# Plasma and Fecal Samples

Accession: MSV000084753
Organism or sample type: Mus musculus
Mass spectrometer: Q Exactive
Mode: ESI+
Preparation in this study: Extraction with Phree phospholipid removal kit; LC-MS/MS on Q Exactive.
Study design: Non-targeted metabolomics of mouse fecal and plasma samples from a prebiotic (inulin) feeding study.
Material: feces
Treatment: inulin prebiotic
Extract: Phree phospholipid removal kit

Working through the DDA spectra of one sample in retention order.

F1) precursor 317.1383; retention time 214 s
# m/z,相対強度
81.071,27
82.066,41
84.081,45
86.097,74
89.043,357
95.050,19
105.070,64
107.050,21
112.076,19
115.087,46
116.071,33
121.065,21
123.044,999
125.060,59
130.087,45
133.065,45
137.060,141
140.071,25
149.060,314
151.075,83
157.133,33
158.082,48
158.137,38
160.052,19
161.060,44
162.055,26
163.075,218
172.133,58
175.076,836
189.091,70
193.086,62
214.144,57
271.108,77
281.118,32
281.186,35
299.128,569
The ion is C18H21O5+. Estimated probability 1.00.
Annotated peaks: 299.128 = C18H19O4+ (H2O lost) | 193.086 = C11H13O3+ | 189.091 = C12H13O2+ | 175.076 = C11H11O2+ | 163.075 = C10H11O2+ | 161.060 = C10H9O2+ | 151.075 = C9H11O2+ | 149.060 = C9H9O2+ | 137.060 = C8H9O2+ | 133.065 = C9H9O+ | 125.060 = C7H9O2+ | 123.044 = C7H7O2+ | 105.070 = C8H9+

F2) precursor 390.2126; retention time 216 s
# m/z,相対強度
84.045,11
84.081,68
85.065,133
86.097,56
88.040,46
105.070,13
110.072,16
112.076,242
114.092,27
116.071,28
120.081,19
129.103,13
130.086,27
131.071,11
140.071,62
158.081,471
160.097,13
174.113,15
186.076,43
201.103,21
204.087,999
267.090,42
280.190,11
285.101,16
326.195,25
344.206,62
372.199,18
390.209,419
C18H32NO8+; most likely C18H31NO8 as [M+H]+. No structure assigned. Estimated probability 0.86.
Annotated peaks: 390.209 = C18H32NO8+ precursor | 344.206 = C17H30NO6+ (CH2O2 lost) | 204.087 = C8H14NO5+ | 186.076 = C8H12NO4+ | 158.081 = C7H12NO3+ | 140.071 = C7H10NO2+ | 112.076 = C6H10NO+ | 88.040 = C3H6NO2+ | 86.097 = C5H12N+ | 85.065 = C5H9O+ | 84.081 = C5H10N+

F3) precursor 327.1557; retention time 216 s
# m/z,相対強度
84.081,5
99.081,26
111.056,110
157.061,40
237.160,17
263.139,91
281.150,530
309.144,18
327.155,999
C15H23N2O6+; most likely C15H22N2O6 as [M+H]+. No structure assigned. Estimated probability 0.72.
Annotated peaks: 327.155 = C15H23N2O6+ precursor | 281.150 = C14H21N2O4+ (CH2O2 lost) | 263.139 = C14H19N2O3+ (CH2O2 + H2O lost) | 157.061 = C6H9N2O3+ | 111.056 = C5H7N2O+ | 99.081 = C6H11O+

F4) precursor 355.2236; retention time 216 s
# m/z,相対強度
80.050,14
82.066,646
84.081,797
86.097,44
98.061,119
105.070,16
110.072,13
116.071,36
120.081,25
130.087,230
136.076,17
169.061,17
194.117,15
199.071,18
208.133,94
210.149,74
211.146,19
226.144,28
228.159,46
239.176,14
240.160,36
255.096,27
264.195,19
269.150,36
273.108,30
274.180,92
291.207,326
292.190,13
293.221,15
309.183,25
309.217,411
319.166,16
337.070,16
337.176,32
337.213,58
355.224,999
Ion formula probably C18H31N2O5+. Another ion of the same compound would help confirm this. Estimated probability 0.73.
Annotated peaks: 355.224 = C18H31N2O5+ precursor | 337.213 = C18H29N2O4+ (H2O lost) | 309.217 = C17H29N2O3+ (CH2O2 lost) | 291.207 = C17H27N2O2+ (CH2O2 + H2O lost) | 274.180 = C17H24NO2+ (CH7NO3 lost) | 269.150 = C13H21N2O4+ (C5H10O lost) | 240.160 = C13H22NO3+ | 228.159 = C12H22NO3+ | 210.149 = C12H20NO2+ | 208.133 = C12H18NO2+ | 130.087 = C6H12NO2+ | 116.071 = C5H10NO2+ | 98.061 = C5H8NO+ | 86.097 = C5H12N+ | 84.081 = C5H10N+ | 82.066 = C5H8N+

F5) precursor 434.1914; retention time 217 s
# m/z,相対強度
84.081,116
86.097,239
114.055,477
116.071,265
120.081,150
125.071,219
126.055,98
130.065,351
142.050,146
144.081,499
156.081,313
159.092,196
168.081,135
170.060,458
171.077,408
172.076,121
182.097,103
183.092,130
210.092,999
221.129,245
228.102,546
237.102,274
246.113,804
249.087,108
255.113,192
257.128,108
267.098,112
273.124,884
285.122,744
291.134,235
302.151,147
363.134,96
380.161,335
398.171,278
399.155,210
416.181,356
C21H28N3O7+; most likely C21H27N3O7 as [M+H]+. No structure assigned. Estimated probability 0.95.
Annotated peaks: 416.181 = C21H26N3O6+ (H2O lost) | 399.155 = C21H23N2O6+ (H2O + NH3 lost) | 398.171 = C21H24N3O5+ (2 H2O lost) | 380.161 = C21H22N3O4+ (3 H2O lost) | 363.134 = C21H19N2O4+ (H9NO3 lost) | 302.151 = C16H20N3O3+ | 291.134 = C15H19N2O4+ | 285.122 = C13H19NO6+• | 273.124 = C15H17N2O3+ | 267.098 = C12H15N2O5+ | 257.128 = C15H17N2O2+ | 255.113 = C15H15N2O2+ | 249.087 = C12H13N2O4+ | 246.113 = C14H16NO3+ | 237.102 = C15H13N2O+ | 228.102 = C14H14NO2+ | 221.129 = C12H17N2O2+ | 210.092 = C14H12NO+ | 183.092 = C12H11N2+ | 182.097 = C13H12N+ | 172.076 = C11H10NO+ | 171.077 = C7H11N2O3+ | 170.060 = C11H8NO+ | 168.081 = C12H10N+ | 159.092 = C10H11N2+ | 156.081 = C11H10N+ | 144.081 = C10H10N+ | 142.050 = C6H8NO3+ | 130.065 = C9H8N+ | 126.055 = C6H8NO2+ | 125.071 = C6H9N2O+ | 120.081 = C8H10N+ | 116.071 = C5H10NO2+ | 114.055 = C5H8NO2+ | 86.097 = C5H12N+ | 84.081 = C5H10N+

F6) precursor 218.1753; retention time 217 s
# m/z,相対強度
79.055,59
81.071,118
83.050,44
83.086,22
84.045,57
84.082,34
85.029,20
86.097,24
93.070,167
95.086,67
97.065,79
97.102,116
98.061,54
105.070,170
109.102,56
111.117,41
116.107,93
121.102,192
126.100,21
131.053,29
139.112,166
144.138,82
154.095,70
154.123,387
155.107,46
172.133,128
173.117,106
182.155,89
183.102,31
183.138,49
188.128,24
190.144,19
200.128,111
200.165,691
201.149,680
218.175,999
The ion is C11H24NO3+. Estimated probability 0.98.
Annotated peaks: 218.175 = C11H24NO3+ precursor | 201.149 = C11H21O3+ (NH3 lost) | 200.165 = C11H22NO2+ (H2O lost) | 183.138 = C11H19O2+ (H2O + NH3 lost) | 182.155 = C11H20NO+ (2 H2O lost) | 173.117 = C9H17O3+ (C2H7N lost) | 172.133 = C9H18NO2+ (C2H6O lost) | 155.107 = C9H15O2+ (C2H9NO lost) | 154.123 = C9H16NO+ (C2H8O2 lost) | 144.138 = C8H18NO+ (C3H6O2 lost) | 139.112 = C9H15O+ (C2H9NO2 lost) | 121.102 = C9H13+ (C2H11NO3 lost) | 116.107 = C6H14NO+ | 111.117 = C8H15+ | 109.102 = C8H13+ | 105.070 = C8H9+ | 98.061 = C5H8NO+ | 97.102 = C7H13+ | 97.065 = C6H9O+ | 95.086 = C7H11+ | 93.070 = C7H9+ | 84.082 = C5H10N+ | 84.045 = C4H6NO+ | 83.050 = C5H7O+ | 81.071 = C6H9+ | 79.055 = C6H7+

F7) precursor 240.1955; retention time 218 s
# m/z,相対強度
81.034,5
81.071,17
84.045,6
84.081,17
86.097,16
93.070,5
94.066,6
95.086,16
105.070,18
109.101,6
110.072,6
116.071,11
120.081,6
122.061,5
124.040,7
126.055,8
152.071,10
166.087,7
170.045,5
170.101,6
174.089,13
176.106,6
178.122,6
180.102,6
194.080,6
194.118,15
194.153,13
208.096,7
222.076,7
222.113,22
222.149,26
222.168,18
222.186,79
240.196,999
The ion is C14H26NO2+. Estimated probability 0.94.
Annotated peaks: 240.196 = C14H26NO2+ precursor | 222.186 = C14H24NO+ (H2O lost) | 178.122 = C11H16NO+ (C3H10O lost) | 126.055 = C6H8NO2+ | 122.061 = C7H8NO+ | 120.081 = C8H10N+ | 116.071 = C5H10NO2+ | 109.101 = C8H13+ | 105.070 = C8H9+ | 95.086 = C7H11+ | 94.066 = C6H8N+ | 93.070 = C7H9+ | 86.097 = C5H12N+ | 84.081 = C5H10N+ | 84.045 = C4H6NO+ | 81.071 = C6H9+ | 81.034 = C5H5O+

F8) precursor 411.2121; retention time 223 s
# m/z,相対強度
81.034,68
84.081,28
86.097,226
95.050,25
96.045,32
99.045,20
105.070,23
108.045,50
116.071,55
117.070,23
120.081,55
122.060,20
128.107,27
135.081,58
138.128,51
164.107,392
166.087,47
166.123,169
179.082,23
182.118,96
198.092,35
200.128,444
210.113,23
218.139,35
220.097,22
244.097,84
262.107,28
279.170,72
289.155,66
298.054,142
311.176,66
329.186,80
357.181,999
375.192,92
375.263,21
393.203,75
C20H31N2O7+; most likely C20H30N2O7 as [M+H]+. No structure assigned. Estimated probability 0.95.
Annotated peaks: 393.203 = C20H29N2O6+ (H2O lost) | 375.192 = C20H27N2O5+ (2 H2O lost) | 357.181 = C20H25N2O4+ (3 H2O lost) | 329.186 = C19H25N2O3+ (CH6O4 lost) | 311.176 = C19H23N2O2+ | 289.155 = C16H21N2O3+ | 279.170 = C15H23N2O3+ | 200.128 = C10H18NO3+ | 182.118 = C10H16NO2+ | 166.123 = C10H16NO+ | 166.087 = C9H12NO2+ | 164.107 = C10H14NO+ | 138.128 = C9H16N+ | 135.081 = C9H11O+ | 120.081 = C8H10N+ | 116.071 = C5H10NO2+ | 108.045 = C6H6NO+ | 86.097 = C5H12N+ | 81.034 = C5H5O+

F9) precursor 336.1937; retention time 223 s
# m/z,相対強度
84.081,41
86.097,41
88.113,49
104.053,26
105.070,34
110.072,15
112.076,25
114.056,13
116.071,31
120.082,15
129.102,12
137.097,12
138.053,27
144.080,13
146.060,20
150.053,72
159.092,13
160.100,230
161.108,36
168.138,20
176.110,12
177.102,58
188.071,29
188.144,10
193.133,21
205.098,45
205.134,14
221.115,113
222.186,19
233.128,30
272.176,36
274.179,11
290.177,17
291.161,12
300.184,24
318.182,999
No confident match or formula.

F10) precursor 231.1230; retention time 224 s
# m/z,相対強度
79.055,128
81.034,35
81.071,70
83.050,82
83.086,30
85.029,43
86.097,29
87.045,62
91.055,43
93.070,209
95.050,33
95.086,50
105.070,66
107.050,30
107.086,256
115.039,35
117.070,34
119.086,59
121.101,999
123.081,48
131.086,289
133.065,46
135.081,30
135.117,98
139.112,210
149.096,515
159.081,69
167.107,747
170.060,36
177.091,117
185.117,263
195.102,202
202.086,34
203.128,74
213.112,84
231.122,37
C11H19O5+; most likely C11H18O5 as [M+H]+. No structure assigned. Estimated probability 0.74.
Annotated peaks: 231.122 = C11H19O5+ precursor | 213.112 = C11H17O4+ (H2O lost) | 203.128 = C10H19O4+ (CO lost) | 195.102 = C11H15O3+ (2 H2O lost) | 185.117 = C10H17O3+ (CH2O2 lost) | 177.091 = C11H13O2+ (3 H2O lost) | 167.107 = C10H15O2+ (CH2O2 + H2O lost) | 159.081 = C11H11O+ (H8O4 lost) | 149.096 = C10H13O+ (CH6O4 lost) | 139.112 = C9H15O+ (C2H4O4 lost) | 135.117 = C10H15+ (CH4O5 lost) | 133.065 = C9H9O+ (C2H10O4 lost) | 131.086 = C10H11+ | 123.081 = C8H11O+ | 121.101 = C9H13+ | 119.086 = C9H11+ | 107.086 = C8H11+ | 105.070 = C8H9+ | 95.086 = C7H11+ | 93.070 = C7H9+ | 91.055 = C7H7+ | 87.045 = C4H7O2+ | 85.029 = C4H5O2+ | 83.050 = C5H7O+ | 81.071 = C6H9+ | 79.055 = C6H7+

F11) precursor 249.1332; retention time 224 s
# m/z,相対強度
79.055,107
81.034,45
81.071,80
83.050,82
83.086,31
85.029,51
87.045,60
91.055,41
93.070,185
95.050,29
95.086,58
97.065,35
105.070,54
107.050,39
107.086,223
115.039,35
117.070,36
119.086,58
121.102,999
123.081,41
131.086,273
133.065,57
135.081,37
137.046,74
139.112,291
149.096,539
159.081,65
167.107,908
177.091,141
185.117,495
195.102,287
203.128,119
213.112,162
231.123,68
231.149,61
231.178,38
C11H21O6+; most likely C11H20O6 as [M+H]+. No structure assigned. Estimated probability 0.80.
Possible structures for C11H20O6 [M+H]+ (probability): 2,3-dihydroxyundecanedioic acid, O=C(O)CCCCCCCC(O)C(O)C(=O)O 0.42 | not listed 0.58
Annotated peaks: 231.123 = C11H19O5+ (H2O lost) | 213.112 = C11H17O4+ (2 H2O lost) | 203.128 = C10H19O4+ (CH2O2 lost) | 195.102 = C11H15O3+ (3 H2O lost) | 185.117 = C10H17O3+ (CH2O2 + H2O lost) | 177.091 = C11H13O2+ (H8O4 lost) | 167.107 = C10H15O2+ (CH6O4 lost) | 159.081 = C11H11O+ (H10O5 lost) | 149.096 = C10H13O+ | 139.112 = C9H15O+ | 133.065 = C9H9O+ | 131.086 = C10H11+ | 123.081 = C8H11O+ | 121.102 = C9H13+ | 119.086 = C9H11+ | 107.086 = C8H11+ | 105.070 = C8H9+ | 95.086 = C7H11+ | 93.070 = C7H9+ | 91.055 = C7H7+ | 87.045 = C4H7O2+ | 85.029 = C4H5O2+ | 83.050 = C5H7O+ | 81.071 = C6H9+ | 81.034 = C5H5O+ | 79.055 = C6H7+

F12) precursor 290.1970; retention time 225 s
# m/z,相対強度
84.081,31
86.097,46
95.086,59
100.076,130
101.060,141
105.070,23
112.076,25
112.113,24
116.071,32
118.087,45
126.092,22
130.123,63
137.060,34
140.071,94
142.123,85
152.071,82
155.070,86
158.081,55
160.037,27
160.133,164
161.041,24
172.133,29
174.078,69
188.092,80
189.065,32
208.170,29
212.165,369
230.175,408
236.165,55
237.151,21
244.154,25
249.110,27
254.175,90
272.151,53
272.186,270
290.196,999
C14H28NO5+; most likely C14H27NO5 as [M+H]+. No structure assigned. Estimated probability 0.89.
Annotated peaks: 290.196 = C14H28NO5+ precursor | 272.186 = C14H26NO4+ (H2O lost) | 254.175 = C14H24NO3+ (2 H2O lost) | 244.154 = C12H22NO4+ (C2H6O lost) | 236.165 = C14H22NO2+ (3 H2O lost) | 230.175 = C12H24NO3+ (C2H4O2 lost) | 212.165 = C12H22NO2+ (C2H6O3 lost) | 208.170 = C13H22NO+ (CH6O4 lost) | 188.092 = C8H14NO4+ | 172.133 = C9H18NO2+ | 160.133 = C8H18NO2+ | 158.081 = C7H12NO3+ | 155.070 = C8H11O3+ | 152.071 = C8H10NO2+ | 142.123 = C8H16NO+ | 140.071 = C7H10NO2+ | 137.060 = C8H9O2+ | 130.123 = C7H16NO+ | 126.092 = C7H12NO+ | 118.087 = C5H12NO2+ | 116.071 = C5H10NO2+ | 112.113 = C7H14N+ | 112.076 = C6H10NO+ | 105.070 = C8H9+ | 101.060 = C5H9O2+ | 100.076 = C5H10NO+ | 95.086 = C7H11+ | 86.097 = C5H12N+ | 84.081 = C5H10N+

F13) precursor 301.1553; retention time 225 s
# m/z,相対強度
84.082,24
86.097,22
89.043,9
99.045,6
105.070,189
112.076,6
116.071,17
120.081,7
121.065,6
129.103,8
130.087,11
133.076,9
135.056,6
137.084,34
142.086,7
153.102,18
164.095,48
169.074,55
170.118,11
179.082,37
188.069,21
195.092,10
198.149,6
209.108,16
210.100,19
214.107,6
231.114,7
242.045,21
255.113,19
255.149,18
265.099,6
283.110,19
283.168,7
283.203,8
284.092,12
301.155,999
C17H21N2O3+; most likely C17H20N2O3 as [M+H]+. No structure assigned. Estimated probability 0.80.
Annotated peaks: 301.155 = C17H21N2O3+ precursor | 255.149 = C16H19N2O+ (CH2O2 lost) | 255.113 = C15H15N2O2+ (C2H6O lost) | 209.108 = C14H13N2+ (C3H8O3 lost) | 195.092 = C13H11N2+ | 179.082 = C9H11N2O2+ | 170.118 = C9H16NO2+ | 169.074 = C8H11NO3+• | 164.095 = C9H12N2O+• | 153.102 = C8H13N2O+ | 137.084 = C8H11NO+• | 133.076 = C8H9N2+ | 130.087 = C6H12NO2+ | 129.103 = C6H13N2O+ | 116.071 = C5H10NO2+ | 105.070 = C8H9+ | 86.097 = C5H12N+ | 84.082 = C5H10N+

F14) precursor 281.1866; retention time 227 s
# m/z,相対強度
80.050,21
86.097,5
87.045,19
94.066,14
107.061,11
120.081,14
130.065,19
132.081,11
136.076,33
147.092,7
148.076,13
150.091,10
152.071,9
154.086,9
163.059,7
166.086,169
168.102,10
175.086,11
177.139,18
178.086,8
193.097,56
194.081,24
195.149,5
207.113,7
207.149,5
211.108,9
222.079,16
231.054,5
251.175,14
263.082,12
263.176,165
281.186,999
Ion formula probably C15H25N2O3+. Estimated probability 0.53.
Annotated peaks: 281.186 = C15H25N2O3+ precursor | 263.176 = C15H23N2O2+ (H2O lost) | 251.175 = C14H23N2O2+ (CH2O lost) | 211.108 = C10H15N2O3+ (C5H10 lost) | 207.113 = C11H15N2O2+ (C4H10O lost) | 194.081 = C10H12NO3+ (C5H13N lost) | 193.097 = C10H13N2O2+ (C5H12O lost) | 178.086 = C10H12NO2+ | 177.139 = C11H17N2+ | 168.102 = C9H14NO2+ | 166.086 = C9H12NO2+ | 154.086 = C8H12NO2+ | 152.071 = C8H10NO2+ | 150.091 = C9H12NO+ | 148.076 = C9H10NO+ | 147.092 = C9H11N2+ | 136.076 = C8H10NO+ | 132.081 = C9H10N+ | 130.065 = C9H8N+ | 120.081 = C8H10N+ | 107.061 = C6H7N2+ | 94.066 = C6H8N+ | 87.045 = C4H7O2+ | 80.050 = C5H6N+

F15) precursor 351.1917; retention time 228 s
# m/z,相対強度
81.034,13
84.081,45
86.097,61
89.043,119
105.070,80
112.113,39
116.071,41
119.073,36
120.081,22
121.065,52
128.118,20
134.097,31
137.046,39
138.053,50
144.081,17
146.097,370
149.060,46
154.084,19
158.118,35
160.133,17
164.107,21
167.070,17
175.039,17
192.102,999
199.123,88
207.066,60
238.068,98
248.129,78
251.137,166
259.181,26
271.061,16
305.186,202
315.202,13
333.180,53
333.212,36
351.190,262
C18H27N2O5+; most likely C18H26N2O5 as [M+H]+. No structure assigned. Likely class: Carboxylic acids and derivatives. Estimated probability 0.93.
Possible structures for C18H26N2O5 [M+H]+ (probability): CC(C)CC(NC(=O)C(C)NC(Cc1ccccc1)C(=O)O)C(=O)O (in silico) 0.07 | CCC(C)C(NC(=O)C(C)NC(Cc1ccccc1)C(=O)O)C(=O)O (in silico) 0.06 | not listed 0.87
Annotated peaks: 351.190 = C18H27N2O5+ precursor | 333.180 = C18H25N2O4+ (H2O lost) | 305.186 = C17H25N2O3+ (CH2O2 lost) | 248.129 = C14H18NO3+ | 207.066 = C11H11O4+ | 199.123 = C13H15N2+ | 192.102 = C11H14NO2+ | 149.060 = C9H9O2+ | 146.097 = C10H12N+ | 121.065 = C8H9O+ | 116.071 = C5H10NO2+ | 105.070 = C8H9+ | 86.097 = C5H12N+ | 84.081 = C5H10N+

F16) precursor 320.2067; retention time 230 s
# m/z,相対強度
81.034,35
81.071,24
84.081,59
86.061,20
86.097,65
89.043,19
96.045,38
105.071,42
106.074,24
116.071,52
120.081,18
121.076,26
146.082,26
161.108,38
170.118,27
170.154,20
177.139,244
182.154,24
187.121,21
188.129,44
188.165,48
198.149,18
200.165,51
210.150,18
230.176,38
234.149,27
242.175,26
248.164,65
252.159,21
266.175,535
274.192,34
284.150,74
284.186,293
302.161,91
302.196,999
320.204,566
Not annotated.

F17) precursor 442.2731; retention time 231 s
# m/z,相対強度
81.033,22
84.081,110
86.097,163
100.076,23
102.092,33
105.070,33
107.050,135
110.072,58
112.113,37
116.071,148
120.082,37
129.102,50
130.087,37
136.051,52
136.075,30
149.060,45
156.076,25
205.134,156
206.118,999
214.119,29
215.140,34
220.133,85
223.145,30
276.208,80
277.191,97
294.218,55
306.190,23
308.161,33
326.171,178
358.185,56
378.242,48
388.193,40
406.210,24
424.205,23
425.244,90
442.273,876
C25H36N3O4+; most likely C25H35N3O4 as [M+H]+. No structure assigned. Estimated probability 0.91.
Possible structures for C25H35N3O4 [M+H]+ (probability): NCCCCN(CCCNC(=O)CCc1ccc(O)cc1)C(=O)CCc1ccc(O)cc1 (in silico) 0.16 | O=C(CCc1ccc(O)cc1)NCCCCNCCCNC(=O)CCc1ccc(O)cc1 (in silico) 0.06 | not listed 0.78
Annotated peaks: 442.273 = C25H36N3O4+ precursor | 425.244 = C25H33N2O4+ (NH3 lost) | 294.218 = C16H28N3O2+ | 277.191 = C16H25N2O2+ | 276.208 = C16H26N3O+ | 220.133 = C13H18NO2+ | 206.118 = C12H16NO2+ | 205.134 = C12H17N2O+ | 149.060 = C9H9O2+ | 136.051 = C6H6N3O+ | 129.102 = C6H13N2O+ | 116.071 = C5H10NO2+ | 110.072 = C5H8N3+ | 107.050 = C7H7O+ | 86.097 = C5H12N+ | 84.081 = C5H10N+

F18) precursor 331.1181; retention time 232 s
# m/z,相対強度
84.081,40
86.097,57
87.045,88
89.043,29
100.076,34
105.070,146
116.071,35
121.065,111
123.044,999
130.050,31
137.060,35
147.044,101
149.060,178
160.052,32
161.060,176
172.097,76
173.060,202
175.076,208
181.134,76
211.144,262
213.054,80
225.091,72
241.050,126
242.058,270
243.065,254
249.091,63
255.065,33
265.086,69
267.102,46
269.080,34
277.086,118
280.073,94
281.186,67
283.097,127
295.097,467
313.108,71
C18H19O6+; most likely C18H18O6 as [M+H]+. No structure assigned. Estimated probability 0.82.
Possible structures for C18H18O6 [M+H]+ (probability): sesamin dicatechol, Oc1ccc(C2OCC3C(c4ccc(O)c(O)c4)OCC23)cc1O 0.11 | not listed 0.89
Annotated peaks: 313.108 = C18H17O5+ (H2O lost) | 295.097 = C18H15O4+ (2 H2O lost) | 283.097 = C17H15O4+ (CH4O2 lost) | 277.086 = C18H13O3+ (3 H2O lost) | 267.102 = C17H15O3+ (CH2O2 + H2O lost) | 265.086 = C17H13O3+ (CH6O3 lost) | 249.091 = C17H13O2+ (CH6O4 lost) | 243.065 = C14H11O4+ (C4H8O2 lost) | 242.058 = C14H10O4+• | 241.050 = C14H9O4+ (C4H10O2 lost) | 225.091 = C15H13O2+ | 175.076 = C11H11O2+ | 173.060 = C11H9O2+ | 161.060 = C10H9O2+ | 149.060 = C9H9O2+ | 147.044 = C9H7O2+ | 123.044 = C7H7O2+ | 121.065 = C8H9O+ | 105.070 = C8H9+ | 87.045 = C4H7O2+
